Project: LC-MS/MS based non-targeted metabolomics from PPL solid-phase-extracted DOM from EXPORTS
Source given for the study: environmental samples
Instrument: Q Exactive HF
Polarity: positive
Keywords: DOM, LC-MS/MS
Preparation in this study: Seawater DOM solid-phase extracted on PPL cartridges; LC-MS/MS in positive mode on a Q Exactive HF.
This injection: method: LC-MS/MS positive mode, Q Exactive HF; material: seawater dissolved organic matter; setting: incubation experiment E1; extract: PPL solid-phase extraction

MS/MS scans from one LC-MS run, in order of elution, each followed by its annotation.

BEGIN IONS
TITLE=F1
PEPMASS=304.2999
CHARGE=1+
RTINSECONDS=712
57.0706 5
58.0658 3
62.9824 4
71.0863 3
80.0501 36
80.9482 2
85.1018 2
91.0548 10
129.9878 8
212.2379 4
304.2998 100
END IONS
Cetylpyridinium, CCCCCCCCCCCCCCCC[n+]1ccccc1 or a close isomer (C21H38N, [M]+). Likely class: Pyridines and derivatives. (p = 0.92).
Annotated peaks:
  57.0706 C4H9+
  58.0658 C3H8N+
  71.0863 C5H11+
  80.0501 C5H6N+
  85.1018 C6H13+
  91.0548 C7H7+
  212.2379 C14H30N+ loss of C7H8
  304.2998 C21H38N+ (precursor)
Candidates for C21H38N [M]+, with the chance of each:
  Cetylpyridinium, CCCCCCCCCCCCCCCC[n+]1ccccc1, p=92%
  other, p=8%

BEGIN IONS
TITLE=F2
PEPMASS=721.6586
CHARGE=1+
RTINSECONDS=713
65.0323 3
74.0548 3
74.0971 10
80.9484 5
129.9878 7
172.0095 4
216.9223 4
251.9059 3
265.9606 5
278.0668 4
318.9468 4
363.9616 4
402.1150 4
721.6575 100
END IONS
No confident match or formula.

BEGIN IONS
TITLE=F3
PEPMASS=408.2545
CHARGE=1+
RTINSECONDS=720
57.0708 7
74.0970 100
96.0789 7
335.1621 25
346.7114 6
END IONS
No annotation.

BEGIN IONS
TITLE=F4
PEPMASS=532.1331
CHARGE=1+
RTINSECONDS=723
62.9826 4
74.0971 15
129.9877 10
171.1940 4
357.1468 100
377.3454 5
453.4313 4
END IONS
Unassigned.

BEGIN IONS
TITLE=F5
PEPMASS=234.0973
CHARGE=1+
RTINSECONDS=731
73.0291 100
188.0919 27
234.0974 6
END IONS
Ion formula C9H16NO6+; adduct and structure open. (p = 0.99).
Annotated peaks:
  73.0291 C3H5O2+ loss of C6H11NO4
  188.0919 C8H14NO4+ loss of CH2O2
  234.0974 C9H16NO6+ (precursor)
Candidates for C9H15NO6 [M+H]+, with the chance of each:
  2-[bis(2-formyloxyethyl)amino]ethyl formate, O=COCCN(CCOC=O)CCOC=O, p=42%
  3-[bis(2-formyloxyethyl)amino]propanoic acid, O=COCCN(CCOC=O)CCC(=O)O, p=5%
  3-[bis(2-carboxyethyl)amino]propanoic acid, O=C(O)CCN(CCC(=O)O)CCC(=O)O, p=4%
  other, p=49%
